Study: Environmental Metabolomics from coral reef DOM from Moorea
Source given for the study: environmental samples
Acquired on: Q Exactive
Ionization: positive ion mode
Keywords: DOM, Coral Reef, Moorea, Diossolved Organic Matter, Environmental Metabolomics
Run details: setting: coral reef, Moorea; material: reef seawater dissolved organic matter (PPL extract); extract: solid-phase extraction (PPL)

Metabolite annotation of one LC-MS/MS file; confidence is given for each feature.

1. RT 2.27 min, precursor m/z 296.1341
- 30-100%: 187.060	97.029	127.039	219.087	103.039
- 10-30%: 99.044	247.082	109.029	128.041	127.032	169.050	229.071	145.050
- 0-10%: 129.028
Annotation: Ion C11H22NO8+, likely [M+NH4]+ of C11H18O8; structure open.
Assigned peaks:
- 97.029 C5H5O2+
- 99.044 C5H7O2+
- 103.039 C4H7O3+
- 109.029 C6H5O2+
- 127.039 C6H7O3+
- 145.050 C6H9O4+
- 169.050 C8H9O4+
- 187.060 C8H11O5+
- 219.087 C9H15O6+ loss of C2H7NO2
- 229.071 C10H13O6+ loss of CH9NO2
- 247.082 C10H15O7+ loss of CH7NO

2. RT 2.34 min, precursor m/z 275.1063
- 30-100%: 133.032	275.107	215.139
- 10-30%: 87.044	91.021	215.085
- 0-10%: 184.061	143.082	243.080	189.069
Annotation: The ion is C11H19N2O4S+. Likely class: Carboxylic acids and derivatives.
Assigned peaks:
- 87.044 C4H7O2+
- 91.021 C3H7OS+
- 133.032 C5H9O2S+
- 143.082 C6H11N2O2+
- 184.061 C8H10NO4+ loss of C3H9NS
- 189.069 C7H13N2O2S+ loss of C4H6O2
- 215.085 C9H15N2O2S+ loss of C2H4O2
- 215.139 C10H19N2O3+ loss of COS
- 243.080 C10H15N2O3S+ loss of CH4O
- 275.107 C11H19N2O4S+ (precursor)

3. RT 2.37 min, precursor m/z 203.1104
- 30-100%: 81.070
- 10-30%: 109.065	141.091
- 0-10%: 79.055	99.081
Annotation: Level 4: C10H19O2S+.
Assigned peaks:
- 79.055 C6H7+
- 81.070 C6H9+
- 99.081 C6H11O+
- 109.065 C7H9O+ loss of C3H10OS
- 141.091 C8H13O2+ loss of C2H6S

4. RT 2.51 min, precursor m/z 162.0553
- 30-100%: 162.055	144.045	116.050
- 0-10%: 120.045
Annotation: Ion C9H8NO2+, likely [M+H]+ of C9H7NO2; structure open.
Possible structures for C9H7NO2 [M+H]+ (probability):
- 2,4-Quinolinediol, Oc1cc(O)c2ccccc2n1: 0.26
- 3-(hydroxymethyl)indol-2-one, O=C1N=c2ccccc2=C1CO: 0.04
- none of these: 0.70
Assigned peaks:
- 116.050 C8H6N+ loss of CH2O2
- 120.045 C7H6NO+ loss of C2H2O
- 144.045 C9H6NO+ loss of H2O
- 162.055 C9H8NO2+ (precursor)

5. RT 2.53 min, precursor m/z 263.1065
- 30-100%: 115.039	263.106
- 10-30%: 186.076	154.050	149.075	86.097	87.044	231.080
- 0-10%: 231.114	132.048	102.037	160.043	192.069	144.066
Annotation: Ion C10H19N2O4S+, likely [M+H]+ of C10H18N2O4S; structure open. Likely class: Carboxylic acids and derivatives.
Assigned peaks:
- 86.097 C5H12N+
- 87.044 C4H7O2+
- 102.037 C4H8NS+
- 115.039 C5H7O3+
- 132.048 C5H10NOS+
- 144.066 C6H10NO3+
- 149.075 C5H13N2OS+
- 154.050 C7H8NO3+
- 160.043 C6H10NO2S+
- 186.076 C8H12NO4+ loss of C2H7NS
- 192.069 C7H14NO3S+ loss of C3H5NO
- 231.080 C9H15N2O3S+ loss of CH4O
- 263.106 C10H19N2O4S+ (precursor)

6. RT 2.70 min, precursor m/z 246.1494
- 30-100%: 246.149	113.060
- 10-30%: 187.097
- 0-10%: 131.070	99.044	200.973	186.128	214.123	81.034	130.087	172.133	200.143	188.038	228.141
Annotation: The ion is C15H20NO2+.
Assigned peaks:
- 81.034 C5H5O+
- 99.044 C5H7O2+
- 113.060 C6H9O2+
- 130.087 C6H12NO2+
- 186.128 C13H16N+ loss of C2H4O2
- 200.143 C14H18N+ loss of CH2O2
- 214.123 C14H16NO+ loss of CH4O
- 246.149 C15H20NO2+ (precursor)

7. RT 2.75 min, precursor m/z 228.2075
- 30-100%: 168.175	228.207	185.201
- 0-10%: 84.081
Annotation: Ion C12H26N3O+, likely [M+H]+ of C12H25N3O; structure open.
Assigned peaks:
- 84.081 C5H10N+
- 168.175 C11H22N+ loss of CH4N2O
- 185.201 C11H25N2+ loss of HNCO
- 228.207 C12H26N3O+ (precursor)

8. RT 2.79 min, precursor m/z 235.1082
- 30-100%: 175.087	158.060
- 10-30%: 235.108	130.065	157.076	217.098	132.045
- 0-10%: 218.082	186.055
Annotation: Ion C12H15N2O3+, likely [M+H]+ of C12H14N2O3; structure open.
Possible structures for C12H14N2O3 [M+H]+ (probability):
- COC(=O)C(N)CC1C(=O)Nc2ccccc21 (in silico): 0.15
- COC(=O)CC1c2ccccc2NC(=O)C1N: 0.05
- COC(=O)C1CC2c3ccccc3NOC2N1: 0.05
- COC(=O)C1CC2(O)c3ccccc3NC2N1: 0.05
- none of these: 0.70
Assigned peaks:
- 130.065 C9H8N+
- 132.045 C8H6NO+
- 157.076 C10H9N2+ loss of C2H6O3
- 158.060 C10H8NO+ loss of C2H7NO2
- 175.087 C10H11N2O+ loss of C2H4O2
- 186.055 C11H8NO2+ loss of CH7NO
- 217.098 C12H13N2O2+ loss of H2O
- 218.082 C12H12NO3+ loss of NH3
- 235.108 C12H15N2O3+ (precursor)

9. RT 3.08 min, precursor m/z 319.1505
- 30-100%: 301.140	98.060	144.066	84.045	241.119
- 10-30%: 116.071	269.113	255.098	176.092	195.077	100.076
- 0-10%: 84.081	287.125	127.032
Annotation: Ion C13H23N2O7+, likely [M+H]+ of C13H22N2O7; structure open. Likely class: Carboxylic acids and derivatives.
Possible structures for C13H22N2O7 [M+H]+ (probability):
- COC(=O)CCC(N)C(=O)NC(CCC(=O)OC)C(=O)OC: 0.27
- COC(=O)CCC(NC(=O)CCC(N)C(=O)OC)C(=O)OC: 0.06
- none of these: 0.67
Assigned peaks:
- 84.045 C4H6NO+
- 84.081 C5H10N+
- 98.060 C5H8NO+
- 100.076 C5H10NO+
- 116.071 C5H10NO2+
- 144.066 C6H10NO3+
- 176.092 C7H14NO4+
- 241.119 C11H17N2O4+ loss of C2H6O3
- 255.098 C11H15N2O5+ loss of C2H8O2
- 269.113 C12H17N2O5+ loss of CH6O2
- 287.125 C12H19N2O6+ loss of CH4O
- 301.140 C13H21N2O6+ loss of H2O

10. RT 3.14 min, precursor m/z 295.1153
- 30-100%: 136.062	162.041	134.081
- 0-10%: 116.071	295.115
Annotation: Ion C11H15N6O4+, likely [M+H]+ of C11H14N6O4; structure open.
Possible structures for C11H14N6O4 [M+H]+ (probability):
- COC(=O)C(NC(=O)Nc1ncnc2nc[nH]c12)C(C)O (in silico): 0.21
- none of these: 0.79
Assigned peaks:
- 116.071 C5H10NO2+
- 134.081 C5H12NO3+
- 136.062 C5H6N5+
- 162.041 C6H4N5O+
- 295.115 C11H15N6O4+ (precursor)

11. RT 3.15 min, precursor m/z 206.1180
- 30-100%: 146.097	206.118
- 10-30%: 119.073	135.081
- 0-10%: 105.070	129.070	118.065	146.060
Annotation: The ion is C12H16NO2+.
Assigned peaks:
- 105.070 C8H9+
- 118.065 C8H8N+ loss of C4H8O2
- 119.073 C8H9N+•
- 129.070 C10H9+ loss of C2H7NO2
- 135.081 C9H11O+ loss of C3H5NO
- 146.060 C9H8NO+ loss of C3H8O
- 146.097 C10H12N+ loss of C2H4O2
- 206.118 C12H16NO2+ (precursor)

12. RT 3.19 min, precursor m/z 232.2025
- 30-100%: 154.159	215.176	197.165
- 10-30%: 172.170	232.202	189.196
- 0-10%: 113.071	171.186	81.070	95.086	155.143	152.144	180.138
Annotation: Ion C11H26N3O2+, likely [M+H]+ of C11H25N3O2; structure open.
Assigned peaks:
- 81.070 C6H9+
- 95.086 C7H11+
- 113.071 C5H9N2O+
- 152.144 C10H18N+ loss of CH8N2O2
- 154.159 C10H20N+ loss of CH6N2O2
- 155.143 C10H19O+ loss of CH7N3O
- 171.186 C10H23N2+ loss of CH3NO2
- 172.170 C10H22NO+ loss of CH4N2O
- 189.196 C10H25N2O+ loss of HNCO
- 197.165 C11H21N2O+ loss of H2O + NH3
- 215.176 C11H23N2O2+ loss of NH3
- 232.202 C11H26N3O2+ (precursor)

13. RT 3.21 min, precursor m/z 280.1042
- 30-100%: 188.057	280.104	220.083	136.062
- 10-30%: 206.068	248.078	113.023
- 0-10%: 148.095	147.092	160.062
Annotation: Ion C11H14N5O4+, likely [M+H]+ of C11H13N5O4; structure open. Likely class: Carboxylic acids and derivatives.
Possible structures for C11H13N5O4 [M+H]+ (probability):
- COC(=O)CC(Nc1ncnc2nc[nH]c12)C(=O)OC (in silico): 0.17
- none of these: 0.83
Assigned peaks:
- 113.023 C5H5O3+
- 136.062 C5H6N5+
- 147.092 C9H11N2+
- 160.062 C7H6N5+
- 188.057 C8H6N5O+ loss of C3H8O3
- 206.068 C8H8N5O2+ loss of C3H6O2
- 220.083 C9H10N5O2+ loss of C2H4O2
- 248.078 C10H10N5O3+ loss of CH4O
- 280.104 C11H14N5O4+ (precursor)

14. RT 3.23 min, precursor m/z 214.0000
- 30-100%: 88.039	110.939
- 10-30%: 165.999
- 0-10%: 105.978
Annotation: Unknown.

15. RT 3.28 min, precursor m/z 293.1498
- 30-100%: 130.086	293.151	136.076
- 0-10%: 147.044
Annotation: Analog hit: tyrosyl-proline | NC(Cc1ccc(O)cc1)C(=O)N1CCCC1C(=O)O | [M+H]+ | delta +14.0157 | +CH2. Ion C15H21N2O4+, neutral C15H20N2O4. Most simply one more CH2 (methylated form or homolog), position undetermined. Treat the relationship as a lead only.
Assigned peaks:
- 130.086 C6H12NO2+
- 136.076 C8H10NO+
- 147.044 C9H7O2+
- 293.151 C15H21N2O4+ (precursor)

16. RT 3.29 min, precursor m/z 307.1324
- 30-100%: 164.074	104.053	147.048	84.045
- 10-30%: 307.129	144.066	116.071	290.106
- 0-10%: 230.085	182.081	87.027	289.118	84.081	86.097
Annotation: Ion C12H23N2O5S+, likely [M+H]+ of C12H22N2O5S; structure open. Likely class: Carboxylic acids and derivatives.
Possible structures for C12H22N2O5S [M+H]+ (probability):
- COC(=O)C(N)CCC(=O)NC(CCSC)C(=O)OC (in silico): 0.21
- none of these: 0.79
Assigned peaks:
- 84.045 C4H6NO+
- 84.081 C5H10N+
- 86.097 C5H12N+
- 87.027 C4H7S+
- 104.053 C4H10NS+
- 116.071 C5H10NO2+
- 144.066 C6H10NO3+
- 147.048 C6H11O2S+
- 164.074 C6H14NO2S+
- 182.081 C9H12NO3+
- 230.085 C10H16NO3S+ loss of C2H7NO2
- 290.106 C12H20NO5S+ loss of NH3
- 307.129 C12H23N2O5S+ (precursor)

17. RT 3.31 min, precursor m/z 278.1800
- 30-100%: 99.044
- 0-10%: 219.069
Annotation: Not annotated.

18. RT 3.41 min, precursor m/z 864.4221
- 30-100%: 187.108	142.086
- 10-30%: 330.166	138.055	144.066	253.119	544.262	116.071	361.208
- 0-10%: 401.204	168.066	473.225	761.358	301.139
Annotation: Ion C36H62N7O17+, likely [M+H]+ of C36H61N7O17; structure open. Likely class: Carboxylic acids and derivatives.
Assigned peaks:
- 116.071 C5H10NO2+
- 138.055 C7H8NO2+
- 142.086 C7H12NO2+
- 144.066 C6H10NO3+
- 168.066 C8H10NO3+
- 187.108 C8H15N2O3+
- 253.119 C12H17N2O4+
- 301.139 C13H21N2O6+
- 330.166 C14H24N3O6+
- 361.208 C15H29N4O6+
- 761.358 C32H53N6O15+

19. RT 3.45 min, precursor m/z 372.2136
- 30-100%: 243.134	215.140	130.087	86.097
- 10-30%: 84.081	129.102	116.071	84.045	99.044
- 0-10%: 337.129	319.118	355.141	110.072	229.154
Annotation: Ion C17H30N3O6+, likely [M+H]+ of C17H29N3O6; structure open.
Assigned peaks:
- 84.045 C4H6NO+
- 84.081 C5H10N+
- 86.097 C5H12N+
- 99.044 C5H7O2+
- 110.072 C5H8N3+
- 116.071 C5H10NO2+
- 129.102 C6H13N2O+
- 130.087 C6H12NO2+
- 215.140 C10H19N2O3+
- 229.154 C11H21N2O3+
- 243.134 C11H19N2O4+

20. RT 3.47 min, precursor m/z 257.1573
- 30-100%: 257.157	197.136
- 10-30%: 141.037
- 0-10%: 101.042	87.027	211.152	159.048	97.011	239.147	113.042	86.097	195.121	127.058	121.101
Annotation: The ion is C14H25O2S+.
Assigned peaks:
- 87.027 C4H7S+
- 97.011 C5H5S+
- 101.042 C5H9S+
- 113.042 C6H9S+
- 121.101 C9H13+
- 127.058 C7H11S+
- 141.037 C7H9OS+
- 159.048 C7H11O2S+ loss of C7H14
- 195.121 C12H19S+ loss of C2H6O2
- 197.136 C12H21S+ loss of C2H4O2
- 211.152 C13H23S+ loss of CH2O2
- 239.147 C14H23OS+ loss of H2O
- 257.157 C14H25O2S+ (precursor)

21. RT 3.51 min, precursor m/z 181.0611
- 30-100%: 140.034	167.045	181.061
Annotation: The ion is C8H9N2O3+. Likely class: Pyridines and derivatives.
Assigned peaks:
- 140.034 C6H6NO3+ loss of C2H3N
- 167.045 C7H7N2O3+ loss of CH2
- 181.061 C8H9N2O3+ (precursor)

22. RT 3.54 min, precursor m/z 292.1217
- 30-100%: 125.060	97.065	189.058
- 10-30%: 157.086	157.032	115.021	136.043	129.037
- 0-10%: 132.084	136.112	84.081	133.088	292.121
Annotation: Ion C12H22NO5S+, likely [M+H]+ of C12H21NO5S; structure open.
Assigned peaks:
- 84.081 C5H10N+
- 97.065 C6H9O+
- 115.021 C5H7OS+
- 125.060 C7H9O2+
- 129.037 C6H9OS+
- 132.084 C6H14NS+
- 136.043 C4H10NO2S+
- 136.112 C9H14N+
- 157.032 C7H9O2S+
- 157.086 C8H13O3+
- 189.058 C8H13O3S+
- 292.121 C12H22NO5S+ (precursor)

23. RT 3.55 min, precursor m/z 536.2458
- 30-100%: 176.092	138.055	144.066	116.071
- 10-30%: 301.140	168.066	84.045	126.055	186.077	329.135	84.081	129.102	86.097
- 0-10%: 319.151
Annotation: Ion C22H38N3O12+, likely [M+H]+ of C22H37N3O12; structure open. Likely class: Saccharolipids.
Possible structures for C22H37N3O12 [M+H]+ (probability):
- COC(=O)CCC(NC(=O)C(C)NC(=O)C(C)OC1C(O)C(CO)OC(OC)C1NC(C)=O)C(=O)OC (in silico): 0.15
- none of these: 0.85
Assigned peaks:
- 84.045 C4H6NO+
- 84.081 C5H10N+
- 86.097 C5H12N+
- 116.071 C5H10NO2+
- 126.055 C6H8NO2+
- 129.102 C6H13N2O+
- 138.055 C7H8NO2+
- 144.066 C6H10NO3+
- 168.066 C8H10NO3+
- 176.092 C7H14NO4+
- 186.077 C8H12NO4+
- 301.140 C13H21N2O6+
- 319.151 C13H23N2O7+
- 329.135 C14H21N2O7+

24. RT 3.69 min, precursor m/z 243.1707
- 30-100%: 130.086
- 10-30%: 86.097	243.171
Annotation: Ion C12H23N2O3+, likely [M+H]+ of C12H22N2O3; structure open. Likely class: Carboxylic acids and derivatives.
Assigned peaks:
- 86.097 C5H12N+
- 130.086 C6H12NO2+
- 243.171 C12H23N2O3+ (precursor)

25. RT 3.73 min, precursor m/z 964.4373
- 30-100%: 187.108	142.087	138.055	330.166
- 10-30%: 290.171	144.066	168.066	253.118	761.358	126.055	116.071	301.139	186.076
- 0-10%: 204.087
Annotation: Ion C40H66N7O20+, likely [M+H]+ of C40H65N7O20; structure open.
Assigned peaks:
- 116.071 C5H10NO2+
- 126.055 C6H8NO2+
- 138.055 C7H8NO2+
- 142.087 C7H12NO2+
- 144.066 C6H10NO3+
- 168.066 C8H10NO3+
- 186.076 C8H12NO4+
- 187.108 C8H15N2O3+
- 204.087 C8H14NO5+
- 253.118 C12H17N2O4+
- 290.171 C12H24N3O5+
- 301.139 C13H21N2O6+
- 330.166 C14H24N3O6+
- 761.358 C32H53N6O15+

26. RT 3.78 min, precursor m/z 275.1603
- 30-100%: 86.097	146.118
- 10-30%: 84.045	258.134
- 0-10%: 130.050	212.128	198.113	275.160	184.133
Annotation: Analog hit: gamma-Glutamylleucine | CC(C)CC(NC(=O)CCC(N)C(=O)O)C(=O)O | [M+H]+ | delta +14.0157 | +CH2. Formula C12H22N2O5, [M+H]+. Likely change: one more CH2 (methylated form or homolog).
Assigned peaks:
- 84.045 C4H6NO+
- 86.097 C5H12N+
- 130.050 C5H8NO3+
- 146.118 C7H16NO2+
- 184.133 C10H18NO2+ loss of C2H5NO3
- 198.113 C10H16NO3+ loss of C2H7NO2
- 212.128 C11H18NO3+ loss of CH5NO2
- 258.134 C12H20NO5+ loss of NH3
- 275.160 C12H23N2O5+ (precursor)

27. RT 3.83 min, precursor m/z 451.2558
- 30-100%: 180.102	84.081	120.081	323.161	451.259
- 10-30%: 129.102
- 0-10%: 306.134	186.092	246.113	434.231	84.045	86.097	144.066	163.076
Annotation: Ion C22H35N4O6+, likely [M+H]+ of C22H34N4O6; structure open. Likely class: Carboxylic acids and derivatives.
Possible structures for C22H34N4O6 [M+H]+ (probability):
- COC(=O)C(Cc1ccccc1)NC(=O)CCC(NC(=O)C(N)CCCCN)C(=O)OC (in silico): 0.12
- none of these: 0.88
Assigned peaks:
- 84.045 C4H6NO+
- 84.081 C5H10N+
- 86.097 C5H12N+
- 120.081 C8H10N+
- 129.102 C6H13N2O+
- 144.066 C6H10NO3+
- 163.076 C10H11O2+
- 180.102 C10H14NO2+
- 186.092 C12H12NO+
- 246.113 C14H16NO3+
- 306.134 C16H20NO5+
- 323.161 C16H23N2O5+
- 451.259 C22H35N4O6+ (precursor)

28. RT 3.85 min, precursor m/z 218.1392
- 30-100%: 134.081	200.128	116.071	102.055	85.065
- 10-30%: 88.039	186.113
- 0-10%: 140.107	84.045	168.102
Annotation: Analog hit: 3-hydroxypentanoyl homoserine | CCC(O)CC(=O)NC(CCO)C(=O)O | [M+H]+ | delta -1.9793 | +CH2 -O. That gives C10H19NO4 ([M+H]+). The link is tentative.
Assigned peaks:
- 84.045 C4H6NO+
- 85.065 C5H9O+
- 88.039 C3H6NO2+
- 102.055 C4H8NO2+
- 116.071 C5H10NO2+
- 134.081 C5H12NO3+ loss of C5H8O
- 140.107 C8H14NO+ loss of C2H6O3
- 168.102 C9H14NO2+ loss of CH6O2
- 186.113 C9H16NO3+ loss of CH4O
- 200.128 C10H18NO3+ loss of H2O

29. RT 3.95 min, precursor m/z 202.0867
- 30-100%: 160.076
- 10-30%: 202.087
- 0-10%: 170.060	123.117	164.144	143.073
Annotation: The ion is C12H12NO2+.
Assigned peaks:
- 160.076 C10H10NO+ loss of C2H2O
- 170.060 C11H8NO+ loss of CH4O
- 202.087 C12H12NO2+ (precursor)

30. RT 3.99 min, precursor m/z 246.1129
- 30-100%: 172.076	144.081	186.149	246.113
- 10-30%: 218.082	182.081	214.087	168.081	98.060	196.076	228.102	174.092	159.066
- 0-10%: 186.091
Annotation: The ion is C14H16NO3+.
Assigned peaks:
- 98.060 C5H8NO+
- 144.081 C10H10N+
- 168.081 C12H10N+ loss of C2H6O3
- 172.076 C11H10NO+ loss of C3H6O2
- 174.092 C11H12NO+ loss of C3H4O2
- 182.081 C9H12NO3+ loss of C5H4
- 186.091 C12H12NO+ loss of C2H4O2
- 196.076 C13H10NO+ loss of CH6O2
- 214.087 C13H12NO2+ loss of CH4O
- 218.082 C12H12NO3+ loss of C2H4
- 228.102 C14H14NO2+ loss of H2O
- 246.113 C14H16NO3+ (precursor)

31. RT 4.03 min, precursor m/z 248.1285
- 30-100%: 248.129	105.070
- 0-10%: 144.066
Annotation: The ion is C14H18NO3+.
Assigned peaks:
- 105.070 C8H9+
- 144.066 C6H10NO3+
- 248.129 C14H18NO3+ (precursor)

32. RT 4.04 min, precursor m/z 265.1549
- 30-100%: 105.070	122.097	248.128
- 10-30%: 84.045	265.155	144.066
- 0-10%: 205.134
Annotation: Level 3: related to the [M+H]+ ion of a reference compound, NC(=O)CCC(NCCc1ccccc1)C(=O)O, with +CH2 (+14.0157 Da). That gives C14H20N2O3 ([M+H]+). Treat the relationship as a lead only.
Assigned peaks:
- 84.045 C4H6NO+
- 105.070 C8H9+
- 122.097 C8H12N+
- 144.066 C6H10NO3+
- 205.134 C12H17N2O+ loss of C2H4O2
- 248.128 C14H18NO3+ loss of NH3
- 265.155 C14H21N2O3+ (precursor)

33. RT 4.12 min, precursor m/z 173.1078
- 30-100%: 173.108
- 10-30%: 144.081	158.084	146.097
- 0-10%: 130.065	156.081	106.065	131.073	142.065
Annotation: The ion is C11H13N2+.
Assigned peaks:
- 106.065 C7H8N+ loss of C4H5N
- 130.065 C9H8N+ loss of C2H5N
- 142.065 C10H8N+ loss of CH5N
- 144.081 C10H10N+ loss of CH3N
- 146.097 C10H12N+ loss of HCN
- 156.081 C11H10N+ loss of NH3
- 158.084 C10H10N2+•
- 173.108 C11H13N2+ (precursor)
